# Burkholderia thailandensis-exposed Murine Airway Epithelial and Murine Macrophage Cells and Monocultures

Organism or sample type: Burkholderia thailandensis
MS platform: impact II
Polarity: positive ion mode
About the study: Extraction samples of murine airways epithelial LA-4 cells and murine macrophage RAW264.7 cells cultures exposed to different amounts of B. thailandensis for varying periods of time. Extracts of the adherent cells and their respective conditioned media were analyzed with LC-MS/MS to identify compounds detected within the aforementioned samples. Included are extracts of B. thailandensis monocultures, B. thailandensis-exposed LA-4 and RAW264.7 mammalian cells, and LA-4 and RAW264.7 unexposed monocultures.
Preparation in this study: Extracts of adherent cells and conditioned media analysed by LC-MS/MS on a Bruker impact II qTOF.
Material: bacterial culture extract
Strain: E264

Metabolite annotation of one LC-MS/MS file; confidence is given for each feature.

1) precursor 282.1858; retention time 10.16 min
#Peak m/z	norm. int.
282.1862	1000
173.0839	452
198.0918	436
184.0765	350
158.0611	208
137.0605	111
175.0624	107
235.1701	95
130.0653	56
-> Unassigned.

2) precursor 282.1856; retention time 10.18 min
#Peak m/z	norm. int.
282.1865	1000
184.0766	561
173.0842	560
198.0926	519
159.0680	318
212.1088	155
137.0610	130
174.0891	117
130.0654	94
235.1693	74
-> No annotation.

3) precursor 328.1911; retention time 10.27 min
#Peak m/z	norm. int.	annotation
268.1701	1000	C18H22NO+ (C2H4O2 lost)
183.0683	286	C12H9NO+•
167.1433	203	C11H19O+
197.0837	126	C13H11NO+•
-> Ion formula C20H26NO3+; adduct and structure open. (p = 0.99)

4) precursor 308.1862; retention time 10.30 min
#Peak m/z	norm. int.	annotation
120.0443	1000	C7H6NO+
138.0548	334	C7H8NO2+
236.2012	191	C15H26NO+ (C2O3 lost)
292.2275	109
92.0488	42	C6H6N+
69.0691	31
107.0851	23
-> Ion C17H26NO4+, likely [M+H]+ of C17H25NO4; structure open. Likely class: Benzene and substituted derivatives. (p = 0.99).
Ranked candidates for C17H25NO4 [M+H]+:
O=C(CCCCCCCCCO)Nc1ccccc1C(=O)O (in silico) 15%
not listed 85%

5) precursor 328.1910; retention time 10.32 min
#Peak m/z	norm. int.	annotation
268.1696	1000	C18H22NO+ (C2H4O2 lost)
183.0679	272	C12H9NO+•
197.0831	137	C13H11NO+•
167.1435	98	C11H19O+
326.2121	44
211.0983	32
159.0679	25
-> Ion formula C20H26NO3+; adduct and structure open. Likely class: Quinolines and derivatives. (p = 0.99)

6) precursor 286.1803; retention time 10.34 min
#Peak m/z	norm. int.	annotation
286.1803	1000	C18H24NO2+ (precursor)
159.0676	129	C10H9NO+•
184.0757	101	C12H10NO+
198.0914	73	C13H12NO+ (C5H12O lost)
172.0757	64	C11H10NO+
175.0625	51	C10H9NO2+•
162.0550	42	C9H8NO2+
212.1070	34	C14H14NO+ (C4H10O lost)
144.0443	31	C9H6NO+
132.0448	26	C8H6NO+
-> C18H23NO2, [M+H]+: CCCCCC=CCc1c(C)c(O)c2ccccc2[n+]1[O-] or an isomer (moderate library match).

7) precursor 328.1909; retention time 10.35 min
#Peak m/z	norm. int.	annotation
268.1698	1000	C18H22NO+ (C2H4O2 lost)
183.0681	308	C12H9NO+•
326.2119	164
197.0841	150	C13H11NO+•
167.1426	131	C11H19O+
146.0597	45	C9H8NO+
107.0486	37
212.1068	31
-> Ion formula C20H26NO3+; adduct and structure open. (p = 0.99)

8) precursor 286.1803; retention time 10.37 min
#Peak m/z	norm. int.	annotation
286.1800	1000	C18H24NO2+ (precursor)
159.0677	125	C10H9NO+•
184.0755	95	C12H10NO+
198.0917	74	C13H12NO+ (C5H12O lost)
172.0757	58	C11H10NO+
175.0626	48	C10H9NO2+•
162.0553	42	C9H8NO2+
144.0442	35	C9H6NO+
132.0443	27	C8H6NO+
212.1074	26	C14H14NO+ (C4H10O lost)
-> Level 3: C18H23NO2 | [M+H]+ | CCCCCC=CCc1c(C)c(O)c2ccccc2[n+]1[O-] or isomer

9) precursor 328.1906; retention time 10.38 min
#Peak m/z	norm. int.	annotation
268.1694	1000	C18H22NO+ (C2H4O2 lost)
183.0677	274	C12H9NO+•
326.2118	262
197.0832	127	C13H11NO+•
167.1433	108	C11H19O+
146.0599	57	C9H8NO+
211.0992	37
-> Ion formula C20H26NO3+; adduct and structure open. (p = 0.99)

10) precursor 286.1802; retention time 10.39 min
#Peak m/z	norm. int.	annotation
286.1798	1000	C18H24NO2+ (precursor)
159.0675	165	C10H9NO+•
184.0754	113	C12H10NO+
198.0914	92	C13H12NO+ (C5H12O lost)
172.0756	76	C11H10NO+
175.0626	65	C10H9NO2+•
162.0550	48	C9H8NO2+
144.0443	38	C9H6NO+
212.1072	37	C14H14NO+ (C4H10O lost)
132.0444	28	C8H6NO+
-> Level 3: C18H23NO2 | [M+H]+ | CCCCCC=CCc1c(C)c(O)c2ccccc2[n+]1[O-] or isomer

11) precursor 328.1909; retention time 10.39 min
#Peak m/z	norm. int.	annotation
268.1695	1000	C18H22NO+ (C2H4O2 lost)
183.0680	335	C12H9NO+•
326.2116	247
328.1890	133	C20H26NO3+ (precursor)
197.0837	133	C13H11NO+•
167.1430	121	C11H19O+
107.0485	46	C7H7O+
211.0988	40
-> Ion formula C20H26NO3+; adduct and structure open. Likely class: Quinolines and derivatives. (p = 0.99)

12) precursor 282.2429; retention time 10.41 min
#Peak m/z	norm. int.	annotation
282.2427	1000	C17H32NO2+ (precursor)
99.0438	746	C5H7O2+
167.1429	375	C11H19O+
184.2062	190	C12H26N+ (C5H6O2 lost)
71.0483	98	C4H7O+
83.0851	68	C6H11+
86.0961	33	C5H12N+
124.0759	25
250.2165	18
95.0857	18
-> Best ion formula, uncertain: C17H32NO2+. (p = 0.87)

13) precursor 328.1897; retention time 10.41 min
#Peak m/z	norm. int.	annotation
268.1697	1000	C18H22NO+ (C2H4O2 lost)
328.1888	313	C20H26NO3+ (precursor)
183.0678	272	C12H9NO+•
326.2111	243
197.0832	158	C13H11NO+•
167.1437	131	C11H19O+
146.0596	45	C9H8NO+
-> Ion formula C20H26NO3+; adduct and structure open. (p = 0.99)

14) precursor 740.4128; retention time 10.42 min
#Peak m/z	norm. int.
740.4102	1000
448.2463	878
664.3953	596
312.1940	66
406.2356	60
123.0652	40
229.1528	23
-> No confident match or formula.

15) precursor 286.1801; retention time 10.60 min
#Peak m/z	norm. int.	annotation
286.1811	1000	C18H24NO2+ (precursor)
159.0683	203	C10H9NO+•
184.0763	96	C12H10NO+
172.0761	76	C11H10NO+
198.0919	72	C13H12NO+ (C5H12O lost)
175.0630	55	C10H9NO2+•
144.0446	27	C9H6NO+
130.0653	22	C9H8N+
284.2006	17
-> Level 4: C18H23NO2 | [M+H]+.

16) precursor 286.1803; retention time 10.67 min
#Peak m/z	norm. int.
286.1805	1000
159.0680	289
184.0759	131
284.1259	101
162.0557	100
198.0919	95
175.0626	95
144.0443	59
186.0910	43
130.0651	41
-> Unassigned.

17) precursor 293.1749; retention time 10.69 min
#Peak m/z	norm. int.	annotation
125.0233	1000	C6H5O3+
293.1752	406	C17H25O4+ (precursor)
153.0186	302	C7H5O4+
83.0124	283	C4H3O2+
291.1941	87
97.0648	67	C6H9O+
71.0126	58	C3H3O2+
95.0860	47	C7H11+
195.0651	40
149.0603	38
-> Ion formula C17H25O4+; adduct and structure open. (p = 0.99)

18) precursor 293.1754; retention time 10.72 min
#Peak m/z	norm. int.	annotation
125.0235	1000	C6H5O3+
293.1751	382	C17H25O4+ (precursor)
83.0126	311	C4H3O2+
153.0184	309	C7H5O4+
275.1639	82	C17H23O3+ (H2O lost)
71.0123	58	C3H3O2+
95.0856	50	C7H11+
111.0439	24
-> Ion formula C17H25O4+; adduct and structure open. (p = 0.99)

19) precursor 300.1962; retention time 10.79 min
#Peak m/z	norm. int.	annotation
300.1962	1000	C19H26NO2+ (precursor)
150.0918	238	C9H12NO+
184.0759	220	C12H10NO+
212.1071	169	C14H14NO+ (C5H12O lost)
93.0698	160	C7H9+
252.2690	134
135.0807	129	C9H11O+
173.0833	117	C11H11NO+•
107.0855	114	C8H11+
298.2741	100
-> Formula only (level 4): C19H25NO2, [M+H]+.

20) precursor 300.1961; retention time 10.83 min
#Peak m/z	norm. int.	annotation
300.1960	1000	C19H26NO2+ (precursor)
173.0834	120	C11H11NO+•
184.0759	118	C12H10NO+
212.1070	106	C14H14NO+ (C5H12O lost)
198.0918	93	C13H12NO+
150.0914	88	C9H12NO+
132.0809	63	C9H10N+
93.0697	55	C7H9+
144.0806	53	C10H10N+
174.0906	42	C11H12NO+
-> Ion C19H26NO2+; neutral C19H25NO2, RDBE 8; structure open.

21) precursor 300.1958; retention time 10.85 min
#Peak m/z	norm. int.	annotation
300.1957	1000	C19H26NO2+ (precursor)
173.0832	114	C11H11NO+•
198.0914	94	C13H12NO+
184.0759	54	C12H10NO+
212.1070	53	C14H14NO+ (C5H12O lost)
144.0808	52	C10H10N+
174.0900	38
186.0914	33	C12H12NO+
130.0650	30	C9H8N+
176.0708	25	C10H10NO2+
-> [M+H]+ of C19H25NO2; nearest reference CCCCCCC=CCc1c(C)c(O)c2ccccc2[n+]1[O-], or a close isomer.

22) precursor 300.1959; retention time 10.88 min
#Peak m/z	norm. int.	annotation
300.1967	1000	C19H26NO2+ (precursor)
173.0833	185	C11H11NO+•
172.0758	160	C11H10NO+
198.0914	148	C13H12NO+
144.0807	88	C10H10N+
184.0757	82	C12H10NO+
212.1072	79	C14H14NO+ (C5H12O lost)
174.0900	64
186.0914	56	C12H12NO+
130.0651	53	C9H8N+
-> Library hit: CCCCCCC=CCc1c(C)c(O)c2ccccc2[n+]1[O-]; C19H25NO2; [M+H]+.

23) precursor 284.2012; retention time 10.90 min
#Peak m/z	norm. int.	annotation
284.2011	1000	C19H26NO+ (precursor)
173.0836	432	C11H11NO+•
184.0759	72	C12H10NO+
174.0880	68
186.0916	60	C12H12NO+ (C7H14 lost)
198.0917	56	C13H12NO+ (C6H14 lost)
144.0809	49	C10H10N+
200.1072	24	C13H14NO+ (C6H12 lost)
212.1072	19	C14H14NO+ (C5H12 lost)
130.0651	10
-> Ion formula C19H26NO+; adduct and structure open. (p = 1.00)

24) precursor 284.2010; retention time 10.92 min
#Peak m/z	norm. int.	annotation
284.2018	1000	C19H26NO+ (precursor)
173.0840	441	C11H11NO+•
184.0760	111	C12H10NO+
174.0880	107
186.0916	97	C12H12NO+ (C7H14 lost)
198.0917	93	C13H12NO+ (C6H14 lost)
144.0809	84	C10H10N+
200.1070	38	C13H14NO+ (C6H12 lost)
187.0981	37
212.1074	33	C14H14NO+ (C5H12 lost)
-> Ion formula C19H26NO+; adduct and structure open. Likely class: Quinolines and derivatives. (p = 1.00)

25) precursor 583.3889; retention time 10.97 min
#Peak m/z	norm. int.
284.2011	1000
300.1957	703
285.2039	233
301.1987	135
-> Unassigned.

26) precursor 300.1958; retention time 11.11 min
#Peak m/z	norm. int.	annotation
300.1959	1000	C19H26NO2+ (precursor)
173.0833	139	C11H11NO+•
198.0912	110	C13H12NO+
144.0808	68	C10H10N+
184.0758	61	C12H10NO+
212.1073	57	C14H14NO+ (C5H12O lost)
174.0899	47
130.0650	41	C9H8N+
186.0914	38	C12H12NO+
176.0708	31	C10H10NO2+ (*c1c(C)c(O)c2ccccc2[n+]1[O-])
-> [M+H]+ of C19H25NO2; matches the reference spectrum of CCCCCCC=CCc1c(C)c(O)c2ccccc2[n+]1[O-]. Regioisomers cannot be ruled out by MS2.

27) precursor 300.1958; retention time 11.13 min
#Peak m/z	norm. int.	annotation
300.1954	1000	C19H26NO2+ (precursor)
173.0828	139	C11H11NO+•
198.0909	117	C13H12NO+
144.0804	67	C10H10N+
184.0754	62	C12H10NO+
212.1067	57	C14H14NO+ (C5H12O lost)
174.0898	49
186.0910	41	C12H12NO+
130.0649	40	C9H8N+
176.0701	33	C10H10NO2+ (*c1c(C)c(O)c2ccccc2[n+]1[O-])
-> [M+H]+ of C19H25NO2; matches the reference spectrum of CCCCCCC=CCc1c(C)c(O)c2ccccc2[n+]1[O-]. Isomers are not excluded.

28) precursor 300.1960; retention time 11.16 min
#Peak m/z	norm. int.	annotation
300.1958	1000	C19H26NO2+ (precursor)
173.0831	126	C11H11NO+•
198.0912	105	C13H12NO+
144.0806	60	C10H10N+
184.0758	54	C12H10NO+
212.1071	53	C14H14NO+ (C5H12O lost)
174.0899	45
186.0913	39	C12H12NO+
130.0650	39	C9H8N+
176.0706	33	C10H10NO2+ (*c1c(C)c(O)c2ccccc2[n+]1[O-])
-> [M+H]+ of C19H25NO2; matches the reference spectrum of CCCCCCC=CCc1c(C)c(O)c2ccccc2[n+]1[O-].

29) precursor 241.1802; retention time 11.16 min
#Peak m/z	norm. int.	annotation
125.0594	1000	C7H9O2+
97.0645	242	C6H9O+
223.1692	198	C14H23O2+ (H2O lost)
81.0697	33
163.1478	32
99.0440	32
-> Ion formula C14H25O3+; adduct and structure open. (p = 1.00)

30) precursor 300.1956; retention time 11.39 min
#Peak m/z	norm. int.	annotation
300.1951	1000	C19H26NO2+ (precursor)
173.0828	142	C11H11NO+•
198.0910	117	C13H12NO+
144.0804	67	C10H10N+
184.0754	60	C12H10NO+
212.1067	54	C14H14NO+ (C5H12O lost)
174.0899	45
186.0913	41	C12H12NO+
130.0649	40	C9H8N+
176.0705	34	C10H10NO2+ (*c1c(C)c(O)c2ccccc2[n+]1[O-])
-> [M+H]+ of C19H25NO2; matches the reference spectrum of CCCCCCC=CCc1c(C)c(O)c2ccccc2[n+]1[O-].

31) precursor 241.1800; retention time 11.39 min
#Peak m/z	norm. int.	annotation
125.0595	1000	C7H9O2+
97.0646	276	C6H9O+
223.1704	187
79.0536	55	C6H7+
-> Ion C14H25O3+, likely [M+H]+ of C14H24O3; structure open. (p = 0.97).
Ranked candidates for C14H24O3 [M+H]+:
5-hydroxy-3,4-dimethyl-5-octylfuran-2-one, CCCCCCCCC1(O)OC(=O)C(C)=C1C 11%
4-hydroxy-2-methyl-5-octyl-2,3-dihydropyran-6-one, CCCCCCCCC1=C(O)CC(C)OC1=O 5%
not listed 84%

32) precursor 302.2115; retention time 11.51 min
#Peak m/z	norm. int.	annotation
302.2109	1000	C19H28NO2+ (precursor)
173.0831	442	C11H11NO+•
300.1953	361
200.1069	101	C13H14NO+
186.0913	83	C12H12NO+
176.0703	81	C10H10NO2+ (*c1c(C)c(O)c2ccccc2[n+]1[O-])
174.0872	62
144.0803	53	C10H10N+
130.0646	45	C9H8N+
198.0910	39
-> C19H27NO2, [M+H]+, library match (level 2). SMILES CCCCCCCCCc1c(C)c(O)c2ccccc2[n+]1[O-]

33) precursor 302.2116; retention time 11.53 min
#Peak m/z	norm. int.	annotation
302.2110	1000	C19H28NO2+ (precursor)
173.0831	449	C11H11NO+•
300.1955	447
200.1066	105	C13H14NO+
176.0705	88	C10H10NO2+ (*c1c(C)c(O)c2ccccc2[n+]1[O-])
186.0914	82	C12H12NO+
174.0875	69
144.0808	53	C10H10N+
198.0910	49
130.0648	47	C9H8N+
-> C19H27NO2, [M+H]+, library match (level 2). SMILES CCCCCCCCCc1c(C)c(O)c2ccccc2[n+]1[O-]

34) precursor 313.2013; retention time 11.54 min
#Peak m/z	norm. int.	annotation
125.0595	1000	C7H9O2+
223.1691	434	C14H23O2+ (C3H6O3 lost)
97.0645	186	C6H9O+
113.0595	127	C6H9O2+
99.0435	36
163.1487	31
79.0530	29
-> Best ion formula, uncertain: C17H29O5+. (p = 0.87)

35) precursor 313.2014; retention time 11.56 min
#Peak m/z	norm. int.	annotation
125.0594	1000	C7H9O2+
223.1690	522	C14H23O2+ (C3H6O3 lost)
97.0643	216	C6H9O+
113.0595	159	C6H9O2+
99.0437	40
79.0541	35
153.0914	33
93.0698	22
-> Best ion formula, uncertain: C17H29O5+. (p = 0.87)

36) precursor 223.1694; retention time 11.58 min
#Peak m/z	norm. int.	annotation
125.0595	1000	C7H9O2+ (C7H14 lost)
97.0642	285	C6H9O+
113.0593	137	C6H9O2+
79.0532	96
93.0701	55	C7H9+
223.1698	52	C14H23O2+ (precursor)
69.0331	37
-> Ion formula C14H23O2+; adduct and structure open. (p = 1.00)

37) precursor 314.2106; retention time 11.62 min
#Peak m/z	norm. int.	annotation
314.2112	1000	C20H28NO2+ (precursor)
125.0595	458	C7H9O2+
223.1692	234	C14H23O2+ (C6H5N lost)
173.0832	117	C11H11NO+•
97.0645	97	C6H9O+
198.0911	91	C13H12NO+
113.0596	62	C6H9O2+
184.0759	50	C12H10NO+
144.0807	45	C10H10N+
212.1070	41	C14H14NO+
-> Ion C20H28NO2+, likely [M+H]+ of C20H27NO2; structure open. Likely class: Quinolines and derivatives. (p = 0.96).
Ranked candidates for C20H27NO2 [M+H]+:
2-((Z)-undec-4'-enyl)-4-hydroxyquinoline N-oxide, CCCCCCC=CCCCc1cc(O)c2ccccc2[n+]1[O-] 9%
1-methoxy-3-methyl-2-[(E)-non-2-enyl]quinolin-4-one, CCCCCCC=CCc1c(C)c(=O)c2ccccc2n1OC 7%
CCCCCCCC=CCc1c(C)c(O)c2ccccc2[n+]1[O-] (in silico) 5%
not listed 79%

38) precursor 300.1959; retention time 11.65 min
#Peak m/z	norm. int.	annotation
300.1960	1000	C19H26NO2+ (precursor)
173.0834	401	C11H11NO+•
198.0915	109	C13H12NO+
200.1070	87	C13H14NO+
176.0710	85	C10H10NO2+
186.0918	84	C12H12NO+
144.0806	79	C10H10N+
130.0648	51	C9H8N+
298.2169	44
212.1071	43	C14H14NO+ (C5H12O lost)
-> Level 3: related to the [M+H]+ ion of HMHQ-N-oxide:db, CCCCC=CCc1c(C)c(O)c2ccccc2[n+]1[O-], with +C2H4 (+28.0313 Da). Formula C19H25NO2, [M+H]+. The scaffold is a hypothesis.
